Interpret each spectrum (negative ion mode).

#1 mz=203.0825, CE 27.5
59.0138 125
72.0091 197 C2H2NO2- (loss of C9H9N)
74.0247 372 C2H4NO2- glycinate
116.0506 999 C8H6N- from *c1c[nH]c2ccccc12
130.0666 37 C9H8N- from *Cc1c[nH]c2ccccc12
142.0661 276 C10H8N- (loss of CH3NO2)
159.0928 195 C10H11N2- (loss of CO2)
174.9924 72
186.0563 45 C11H8NO2- (loss of NH3)
203.0824 711 C11H11N2O2- precursor
Result: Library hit: Tryptophan; C11H12N2O2; [M-H]-; NC(Cc1c[nH]c2ccccc12)C(=O)O.

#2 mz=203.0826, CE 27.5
59.0137 25
72.0091 176 C2H2NO2- (loss of C9H9N)
74.0247 386 C2H4NO2- glycinate
116.0506 999 C8H6N- from *c1c[nH]c2ccccc12
130.0662 32 C9H8N- from *Cc1c[nH]c2ccccc12
142.0661 276 C10H8N- (loss of CH3NO2)
159.0928 206 C10H11N2- (loss of CO2)
186.0555 30 C11H8NO2- (loss of NH3)
203.0826 655 C11H11N2O2- precursor
Result: C11H12N2O2, seen as [M-H]-. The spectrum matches Tryptophan, NC(Cc1c[nH]c2ccccc12)C(=O)O (MSI level 2). Class: Indoles and derivatives.

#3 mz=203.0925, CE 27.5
59.0138 141 C2H3O2- (loss of C7H12O3)
111.0816 50 C7H11O- (loss of C2H4O4)
113.0973 40 C7H13O- (loss of C2H2O4)
123.0817 36 C8H11O- (loss of CH4O4)
139.0762 20 C8H11O2- (loss of CH2O2 + H2O)
141.0922 395 C8H13O2- (loss of CH2O3)
157.0870 480 C8H13O3- (loss of CH2O2)
160.9771 27
174.9925 67
175.0876 15
185.0816 47 C9H13O4- (loss of H2O)
203.0925 999 C9H15O5- precursor
Result: The ion is C9H15O5-. Estimated probability 1.00.

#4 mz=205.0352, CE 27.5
57.0344 25
59.0137 39
67.0188 66 C4H3O- (loss of C3H6O6)
72.9931 43 C2HO3- (loss of C5H8O4)
73.0294 46 C3H5O2- (loss of C4H4O5)
87.0087 414 C3H3O3- (loss of C4H6O4)
99.0453 41 C5H7O2- (loss of C2H2O5)
111.0088 999 C5H3O3- (loss of C2H6O4)
143.0349 104 C6H7O4- (loss of CH2O3)
143.0714 76
145.0506 76
173.0090 31
187.0616 27
205.0350 47 C7H9O7- precursor
Result: C7H9O7-; most likely C7H10O7 as [M-H]-. No structure assigned. Likely class: Carboxylic acids and derivatives. Estimated probability 0.99.

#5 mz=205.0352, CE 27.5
59.0138 243 C2H3O2- (loss of C5H6O5)
71.0138 204 C3H3O2- (loss of C4H6O5)
72.9930 219 C2HO3- (loss of C5H8O4)
75.0087 139 C2H3O3- (loss of C5H6O4)
81.0345 114 C5H5O- (loss of C2H4O6)
87.0087 500 C3H3O3- (loss of C4H6O4)
99.0087 218 C4H3O3- (loss of C3H6O4)
101.0242 95 C4H5O3- (loss of C3H4O4)
111.0088 999 C5H3O3- (loss of C2H6O4)
112.9881 129 C4HO4- (loss of C3H8O3)
115.0038 238 C4H3O4- (loss of C3H6O3)
125.0244 357 C6H5O3- (loss of CH4O4)
143.0349 157 C6H7O4- (loss of CH2O3)
205.0352 280 C7H9O7- precursor
Result: C7H9O7-; most likely C7H10O7 as [M-H]-. No structure assigned. Estimated probability 0.95.

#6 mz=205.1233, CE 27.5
59.0137 114 C2H3O2- (loss of C11H14)
71.0138 94 C3H3O2- (loss of C10H14)
72.9930 81
75.0087 58
87.0087 58
93.0709 36 C7H9- (loss of C6H8O2)
99.0088 48
105.0709 64 C8H9- (loss of C5H8O2)
111.0087 32
115.0038 51
135.1180 50 C10H15- (loss of C3H2O2)
150.0686 206 C9H10O2-•
161.1335 254 C12H17- (loss of CO2)
205.1233 999 C13H17O2- precursor
Result: C13H17O2-; most likely C13H18O2 as [M-H]-. No structure assigned. Estimated probability 0.96.

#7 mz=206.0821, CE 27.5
58.0297 890 C2H4NO- (loss of C9H8O2)
59.0138 21
70.0298 117 C3H4NO- (loss of C8H8O2)
72.0090 47 C2H2NO2- (loss of C9H10O)
91.0553 200 C7H7- from *Cc1ccccc1
147.0452 292 C9H7O2- from *C(Cc1ccccc1)C(=O)O
164.0716 999 C9H10NO2- (loss of C2H2O)
206.0820 558 C11H12NO3- precursor
Result: C11H13NO3, seen as [M-H]-. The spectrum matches N-acetylphenylalanine, CC(=O)NC(Cc1ccccc1)C(=O)O (MSI level 2). A positional isomer or stereoisomer could give the same spectrum.

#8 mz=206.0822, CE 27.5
58.0298 371 C2H4NO- (loss of C9H8O2)
70.0298 117 C3H4NO- (loss of C8H8O2)
72.0091 61 C2H2NO2- (loss of C9H10O)
91.0553 289 C7H7- from *Cc1ccccc1
103.0554 21 C8H7- (loss of C3H5NO3)
147.0452 384 C9H7O2- from *C(Cc1ccccc1)C(=O)O
164.0716 999 C9H10NO2- (loss of C2H2O)
206.0822 436 C11H12NO3- precursor
Result: N-acetylphenylalanine, C11H13NO3, [M-H]-, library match (level 2). SMILES CC(=O)NC(Cc1ccccc1)C(=O)O.

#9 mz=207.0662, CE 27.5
59.0138 54
93.0346 34
95.0501 23
121.0297 50 C7H5O2- (loss of C4H6O2)
123.0452 63 C7H7O2- (loss of C4H4O2)
135.0453 24
149.0244 168 C8H5O3- (loss of C3H6O)
177.0192 899 C9H5O4- (loss of C2H6)
191.0350 23 C10H7O4- (loss of CH4)
192.0069 65
192.0428 999 C10H8O4-•
207.0663 289 C11H11O4- precursor
Result: Neutral formula C11H12O4 ([M-H]-); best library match Sinapaldehyde, SMILES COc1cc(C=CC=O)cc(OC)c1O. Belongs to Benzenoids / Phenols.

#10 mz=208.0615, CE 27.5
105.0583 79
106.0664 27
118.0660 28
120.0459 26
121.0297 49 C7H5O2- (loss of C3H5NO2)
121.0532 20
122.0614 29
132.0455 63 C8H6NO- (loss of C2H4O3)
149.0484 49
164.0355 23
164.0715 999 C9H10NO2- (loss of CO2)
165.0753 20
208.0620 29 C10H10NO4- precursor
Result: C10H10NO4-; most likely C10H11NO4 as [M-H]-. No structure assigned. Estimated probability 0.96.

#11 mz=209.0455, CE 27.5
91.0553 158 C7H7- (loss of C3H2O5)
93.0345 25
120.0217 96
121.0295 999 C7H5O2- (loss of C3H4O3)
137.0245 32
165.0554 38
209.0453 139 C10H9O5- precursor
Result: C10H9O5-; most likely C10H10O5 as [M-H]-. No structure assigned. Likely class: Benzene and substituted derivatives. Estimated probability 0.98.
Possible structures for C10H10O5 [M-H]- (probability): 4-[(2-hydroxyethoxy)carbonyl]benzoic acid, O=C(O)c1ccc(C(=O)OCCO)cc1 (51%) | other (49%)

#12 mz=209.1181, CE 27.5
80.0268 25
93.0345 11 C6H5O- (loss of C6H12O2)
108.0217 301 C6H4O2-•
109.0296 126 C6H5O2- (loss of C6H12O)
121.0295 123 C7H5O2- (loss of C5H12O)
123.0452 51
137.0244 383 C7H5O3- (loss of C5H12)
138.0327 27
151.0398 73 C8H7O3- (loss of C4H10)
177.0917 35 C11H13O2- (loss of CH4O)
191.1079 16
193.0868 42 C11H13O3- (loss of CH4)
194.0947 128 C11H14O3-•
209.1182 999 C12H17O3- precursor
Result: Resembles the [M-H]- spectrum of 4-(7-hydroxy-6-methoxy-2,3-dimethyl-1,2,3,4-tetrahydronaphthalen-1-yl)benzene-1,2-diol (COc1cc2c(cc1O)C(c1ccc(O)c(O)c1)C(C)C(C)C2, m/z 313.1445); the precursor differs by -C7H4O. Likely C12H18O3, observed as [M-H]-. The link is tentative.

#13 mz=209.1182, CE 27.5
59.0138 999 C2H3O2- acetate or sugar cross-ring ion
97.0657 27 C6H9O- (loss of C6H8O2)
109.0658 30 C7H9O- (loss of C5H8O2)
121.0294 40
165.1287 31 C11H17O- (loss of CO2)
209.1181 152 C12H17O3- precursor
Result: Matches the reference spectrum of Jasmonic acid. Formula C12H18O3, ion [M-H]-, structure CCC=CCC1C(=O)CCC1CC(=O)O.

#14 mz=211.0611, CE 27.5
59.0137 127 C2H3O2- (loss of C8H8O3)
108.0217 70 C6H4O2-•
121.0661 81 C8H9O- (loss of C2H2O4)
123.0817 70 C8H11O- (loss of C2O4)
137.0246 121 C7H5O3- (loss of C3H6O2)
139.0765 198 C8H11O2- (loss of C2O3)
149.0608 203 C9H9O2- (loss of CH2O3)
151.0402 84 C8H7O3- (loss of C2H4O2)
152.0116 126 C7H4O4-•
165.0552 98 C9H9O3- (loss of CH2O2)
167.0713 305 C9H11O3- (loss of CO2)
183.0661 104 C9H11O4- (loss of CO)
193.0506 97 C10H9O4- (loss of H2O)
211.0611 999 C10H11O5- precursor
Result: The ion is C10H11O5-. Estimated probability 0.99.

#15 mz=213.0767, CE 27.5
59.0139 38
71.0138 64 C3H3O2- (loss of C7H10O3)
95.0139 86 C5H3O2- (loss of C5H10O3)
95.0499 41 C6H7O- (loss of C4H6O4)
97.0295 41 C5H5O2- (loss of C5H8O3)
97.0659 90 C6H9O- (loss of C4H4O4)
109.0658 91 C7H9O- (loss of C3H4O4)
123.0816 51 C8H11O- (loss of C2H2O4)
127.0767 51 C7H11O2- (loss of C3H2O3)
133.0659 399 C9H9O- (loss of CH4O4)
151.0764 229 C9H11O2- (loss of CH2O3)
169.0871 37
195.0662 999 C10H11O4- (loss of H2O)
213.0768 602 C10H13O5- precursor
Result: The ion is C10H13O5-. Estimated probability 1.00.

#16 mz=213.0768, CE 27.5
57.0344 32 C3H5O- (loss of C7H8O4)
93.0345 25 C6H5O- (loss of C4H8O4)
97.0659 33 C6H9O- (loss of C4H4O4)
107.0502 58 C7H7O- (loss of C3H6O4)
108.0216 34
109.0294 30 C6H5O2- (loss of C4H8O3)
109.0658 368 C7H9O- (loss of C3H4O4)
119.0503 28 C8H7O- (loss of C2H6O4)
121.0298 26
137.0608 999 C8H9O2- (loss of C2H4O3)
153.0560 34 C8H9O3- (loss of C2H4O2)
169.0862 83 C9H13O3- (loss of CO2)
195.0663 62
213.0768 496 C10H13O5- precursor
Result: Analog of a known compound (Cc1c(O)c2c(oc1=O)C(C)(O)C(C)OC2); mass difference -12.0000, -C. So [M-H]- of C10H14O5. Treat the relationship as a lead only.

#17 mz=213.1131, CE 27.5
57.0345 43 C3H5O- (loss of C8H12O3)
59.0138 39 C2H3O2- (loss of C9H14O2)
71.0138 45 C3H3O2- (loss of C8H14O2)
97.0658 39 C6H9O- (loss of C5H8O3)
123.0817 29 C8H11O- (loss of C3H6O3)
125.0608 23 C7H9O2- (loss of C4H8O2)
125.0972 96 C8H13O- (loss of C3H4O3)
141.0920 53 C8H13O2- (loss of C3H4O2)
151.0768 24 C9H11O2- (loss of C2H6O2)
151.1129 75 C10H15O- (loss of CH2O3)
153.0921 30 C9H13O2- (loss of C2H4O2)
169.1235 35 C10H17O2- (loss of CO2)
195.1025 109 C11H15O3- (loss of H2O)
213.1131 999 C11H17O4- precursor
Result: The ion is best explained as C11H17O4-.

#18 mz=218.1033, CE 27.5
59.0138 35 C2H3O2- acetate or sugar cross-ring ion
71.0138 113 C3H3O2- (loss of C6H13NO3)
71.0502 181 C4H7O- from *C(C)(C)CO
88.0404 999 C3H6NO2- (loss of C6H10O3)
99.0452 62 C5H7O2- (loss of C4H9NO3)
116.0716 29 C5H10NO2- (loss of C4H6O3)
146.0823 459 C6H12NO3- from *NC(=O)C(O)C(C)(C)CO
218.1032 281 C9H16NO5- precursor
Result: Putatively pantothenic acid (C9H17NO5, [M-H]-): CC(C)(CO)C(O)C(=O)NCCC(=O)O.

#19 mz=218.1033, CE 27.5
59.0138 30 C2H3O2- acetate or sugar cross-ring ion
71.0138 94 C3H3O2- (loss of C6H13NO3)
71.0502 186 C4H7O- from *C(C)(C)CO
88.0404 999 C3H6NO2- (loss of C6H10O3)
99.0450 52 C5H7O2- (loss of C4H9NO3)
116.0718 21 C5H10NO2- (loss of C4H6O3)
146.0824 511 C6H12NO3- from *NC(=O)C(O)C(C)(C)CO
218.1033 325 C9H16NO5- precursor
Result: [M-H]- of pantothenic acid (C9H17NO5); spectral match. CC(C)(CO)C(O)C(=O)NCCC(=O)O Stereochemistry is not determined.

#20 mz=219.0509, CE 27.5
59.0138 202 C2H3O2- (loss of C6H8O5)
71.0138 105 C3H3O2- (loss of C5H8O5)
81.0346 305 C5H5O- (loss of C3H6O6)
83.0139 311 C4H3O2- (loss of C4H8O5)
85.0295 136 C4H5O2- (loss of C4H6O5)
97.0295 355 C5H5O2- (loss of C3H6O5)
99.0088 111 C4H3O3- (loss of C4H8O4)
99.0451 245 C5H7O2- (loss of C3H4O5)
101.0244 96 C4H5O3- (loss of C4H6O4)
125.0245 999 C6H5O3- (loss of C2H6O4)
143.0353 130 C6H7O4- (loss of C2H4O3)
159.0301 275 C6H7O5- (loss of C2H4O2)
187.0247 343 C7H7O6- (loss of CH4O)
219.0515 234 C8H11O7- precursor
Result: The ion is C8H11O7-. Likely class: Carboxylic acids and derivatives. Estimated probability 1.00.

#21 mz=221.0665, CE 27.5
57.0345 36 C3H5O- (loss of C5H8O6)
59.0138 999 C2H3O2- (loss of C6H10O5)
71.0137 107 C3H3O2- (loss of C5H10O5)
72.9931 56
73.0294 95 C3H5O2- (loss of C5H8O5)
85.0295 63 C4H5O2- (loss of C4H8O5)
87.0088 64
89.0246 37 C3H5O3- (loss of C5H8O4)
101.0245 81 C4H5O3- (loss of C4H8O4)
113.0244 52 C5H5O3- (loss of C3H8O4)
115.0034 35 C4H3O4- (loss of C4H10O3)
129.0193 179 C5H5O4- (loss of C3H8O3)
161.0464 73 C6H9O5- (loss of C2H4O2)
221.0663 75 C8H13O7- precursor
Result: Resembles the [M-H]- spectrum of Rhamnose (CC1OC(O)C(O)C(O)C1O, m/z 163.0612); the precursor differs by +C2H2O2. Likely C8H14O7, observed as [M-H]-. Treat the relationship as a lead only.

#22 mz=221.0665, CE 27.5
57.0345 32 C3H5O- (loss of C5H8O6)
59.0138 999 C2H3O2- (loss of C6H10O5)
71.0138 81 C3H3O2- (loss of C5H10O5)
73.0296 87 C3H5O2- (loss of C5H8O5)
78.9589 71
83.0139 29 C4H3O2- (loss of C4H10O5)
85.0294 54 C4H5O2- (loss of C4H8O5)
87.0087 33
89.0245 41 C3H5O3- (loss of C5H8O4)
101.0243 81 C4H5O3- (loss of C4H8O4)
122.8943 50
129.0195 143 C5H5O4- (loss of C3H8O3)
161.0457 96 C6H9O5- (loss of C2H4O2)
221.0657 93 C8H13O7- precursor
Result: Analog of Rhamnose (CC1OC(O)C(O)C(O)C1O); mass difference +58.0055, +C2H2O2. Ion C8H13O7-, neutral C8H14O7. The link is tentative.

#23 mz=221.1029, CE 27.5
55.0188 25
57.0345 34
59.0138 999 C2H3O2- (loss of C7H14O4)
71.0138 245 C3H3O2- (loss of C6H14O4)
73.0294 179 C3H5O2- (loss of C6H12O4)
83.0138 65 C4H3O2- (loss of C5H14O4)
85.0295 146 C4H5O2- (loss of C5H12O4)
89.0246 48 C3H5O3- (loss of C6H12O3)
99.0088 41 C4H3O3- (loss of C5H14O3)
101.0244 331 C4H5O3- (loss of C5H12O3)
113.0244 114 C5H5O3- (loss of C4H12O3)
161.0455 119 C6H9O5- (loss of C3H8O)
178.9849 40
221.1021 72 C9H17O6- precursor
Result: C9H17O6-; most likely C9H18O6 as [M-H]-. No structure assigned. Estimated probability 0.99.
Possible structures for C9H18O6 [M-H]- (probability): 2-(hydroxymethyl)-6-propan-2-yloxyoxane-3,4,5-triol, CC(C)OC1OC(CO)C(O)C(O)C1O (24%) | 2-(hydroxymethyl)-6-propoxyoxane-3,4,5-triol, CCCOC1OC(CO)C(O)C(O)C1O (10%) | other (66%)

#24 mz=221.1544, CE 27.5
59.0138 21 C2H3O2- (loss of C12H18)
164.0842 20 C10H12O2-•
205.1234 13 C13H17O2- (loss of CH4)
206.1270 8
207.1392 5 C13H19O2- (loss of CH2)
221.1544 999 C14H21O2- precursor
Result: C14H21O2-; most likely C14H22O2 as [M-H]-. No structure assigned. Estimated probability 0.92.
Possible structures for C14H22O2 [M-H]- (probability): 2,5-Di-tert-butylhydroquinone, CC(C)(C)c1cc(O)c(C(C)(C)C)cc1O (41%) | 2,6-Di-tert-butylhydroquinone, CC(C)(C)c1cc(O)cc(C(C)(C)C)c1O (27%) | other (32%)

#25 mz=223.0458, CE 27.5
57.0345 161 C3H5O- (loss of C4H6O7)
59.0137 160 C2H3O2- (loss of C5H8O6)
71.0138 173 C3H3O2- (loss of C4H8O6)
72.9930 256 C2HO3- (loss of C5H10O5)
75.0087 123 C2H3O3- (loss of C5H8O5)
85.0295 924 C4H5O2- (loss of C3H6O6)
99.0087 231 C4H3O3- (loss of C3H8O5)
111.0088 373 C5H3O3- (loss of C2H8O5)
112.9880 137 C4HO4- (loss of C3H10O4)
125.0244 368 C6H5O3- (loss of CH6O5)
129.0194 652 C5H5O4- (loss of C2H6O4)
147.0301 218 C5H7O5- (loss of C2H4O3)
205.0354 587 C7H9O7- (loss of H2O)
223.0459 999 C7H11O8- precursor
Result: C7H11O8-; most likely C7H12O8 as [M-H]-. No structure assigned. Likely class: Organooxygen compounds. Estimated probability 0.99.
Possible structures for C7H12O8 [M-H]- (probability): 2,3,5-trihydroxy-4-methoxyhexanedioic acid, COC(C(O)C(=O)O)C(O)C(O)C(=O)O (40%) | 2,3,5,6-tetrahydroxyheptanedioic acid, O=C(O)C(O)C(O)CC(O)C(O)C(=O)O (5%) | 2,3,4,5-tetrahydroxy-3-methylhexanedioic acid, CC(O)(C(O)C(=O)O)C(O)C(O)C(=O)O (4%) | 2,3,4,5-tetrahydroxy-2-methylhexanedioic acid, CC(O)(C(=O)O)C(O)C(O)C(O)C(=O)O (3%) | other (48%)

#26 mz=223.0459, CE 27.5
72.9931 262 C2HO3- (loss of C5H10O5)
81.0345 114 C5H5O- (loss of C2H6O7)
85.0295 566 C4H5O2- (loss of C3H6O6)
87.0087 121 C3H3O3- (loss of C4H8O5)
99.0090 172 C4H3O3- (loss of C3H8O5)
111.0090 153 C5H3O3- (loss of C2H8O5)
125.0244 423 C6H5O3- (loss of CH6O5)
129.0193 590 C5H5O4- (loss of C2H6O4)
144.9550 116
147.0299 250 C5H7O5- (loss of C2H4O3)
165.0400 204 C5H9O6- (loss of C2H2O2)
174.9649 110
205.0353 429 C7H9O7- (loss of H2O)
223.0459 999 C7H11O8- precursor
Result: C7H11O8-; most likely C7H12O8 as [M-H]-. No structure assigned. Estimated probability 0.95.
Possible structures for C7H12O8 [M-H]- (probability): 2,3,5-trihydroxy-4-methoxyhexanedioic acid, COC(C(O)C(=O)O)C(O)C(O)C(=O)O (40%) | 2,3,5,6-tetrahydroxyheptanedioic acid, O=C(O)C(O)C(O)CC(O)C(O)C(=O)O (5%) | 2,3,4,5-tetrahydroxy-3-methylhexanedioic acid, CC(O)(C(O)C(=O)O)C(O)C(O)C(=O)O (4%) | 2,3,4,5-tetrahydroxy-2-methylhexanedioic acid, CC(O)(C(=O)O)C(O)C(O)C(O)C(=O)O (3%) | other (48%)

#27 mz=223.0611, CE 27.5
59.0138 44 C2H3O2- (loss of C9H8O3)
109.0296 25
109.0658 49 C7H9O- (loss of C4H2O4)
124.0165 117 C6H4O3-•
125.0247 42 C6H5O3- (loss of C5H6O2)
137.0244 142 C7H5O3- (loss of C4H6O2)
137.0608 31
138.0323 223 C7H6O3-•
151.0766 38
161.0607 59 C10H9O2- (loss of CH2O3)
163.0401 36
164.0480 40
179.0713 999 C10H11O3- (loss of CO2)
223.0584 62
Result: C11H11O5-; most likely C11H12O5 as [M-H]-. No structure assigned. Estimated probability 0.99.
Possible structures for C11H12O5 [M-H]- (probability): 5-[(2,4,5-trihydroxyphenyl)methyl]oxolan-2-one, O=C1CCC(Cc2cc(O)c(O)cc2O)O1 (37%) | O=C1CCC(Cc2cc(O)c(O)c(O)c2)O1 (13%) | 4-[2-(3,4,5-trihydroxyphenyl)ethyl]oxetan-2-one, O=C1CC(CCc2cc(O)c(O)c(O)c2)O1 (4%) | O=C1CCC(Cc2cc(O)cc(O)c2O)O1 (in silico) (3%) | other (43%)

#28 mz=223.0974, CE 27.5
59.0138 35 C2H3O2- (loss of C10H12O2)
61.9883 65
65.0033 18 C4HO- (loss of C8H14O3)
81.0345 169 C5H5O- (loss of C7H10O3)
83.0139 17 C4H3O2- (loss of C8H12O2)
122.0373 36
125.0244 67 C6H5O3- (loss of C6H10O)
137.0972 66 C9H13O- (loss of C3H2O3)
139.0765 84 C8H11O2- (loss of C4H4O2)
151.0040 29
167.1440 16
179.1076 628 C11H15O2- (loss of CO2)
205.0869 16 C12H13O3- (loss of H2O)
223.0974 999 C12H15O4- precursor
Result: Level 3: related to the [M-H]- ion of phlorisovalerophenone, CC(C)CC(=O)c1c(O)cc(O)cc1O, with +CH2 (+14.0157 Da). That gives C12H16O4 ([M-H]-). Suggests one more CH2 (methylated form or homolog). Treat the relationship as a lead only.

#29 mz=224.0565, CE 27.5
66.0348 100 C4H4N- (loss of C6H6O5)
68.9981 46 C3HO2- (loss of C7H9NO3)
90.0348 48 C6H4N- (loss of C4H6O5)
92.0507 62 C6H6N- (loss of C4H4O5)
96.9930 24
106.0299 22
108.0455 384 C6H6NO- (loss of C4H4O4)
136.0405 164 C7H6NO2- (loss of C3H4O3)
164.0353 999 C8H6NO3- (loss of C2H4O2)
224.0564 573 C10H10NO5- precursor
Result: Best ion formula, uncertain: C10H10NO5-. Estimated probability 0.51.

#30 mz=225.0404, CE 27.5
59.0138 49 C2H3O2- (loss of C8H6O4)
95.0502 119 C6H7O- (loss of C4H2O5)
97.0658 130
109.0296 52 C6H5O2- (loss of C4H4O4)
137.9958 194
153.0192 64 C7H5O4- (loss of C3H4O2)
163.0400 136 C9H7O3- (loss of CH2O3)
163.0764 70
177.0192 46 C9H5O4- (loss of CH4O2)
179.0351 44 C9H7O4- (loss of CH2O2)
181.0505 150 C9H9O4- (loss of CO2)
197.0453 162 C9H9O5- (loss of CO)
207.0295 62 C10H7O5- (loss of H2O)
225.0403 999 C10H9O6- precursor
Result: The ion is C10H9O6-. Estimated probability 1.00.

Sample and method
Study organism: Ardisia japonica
Acquired on: Q Exactive
Title: Reference metabolome of Ardisia japonica, several tissues, redundant spectra removed
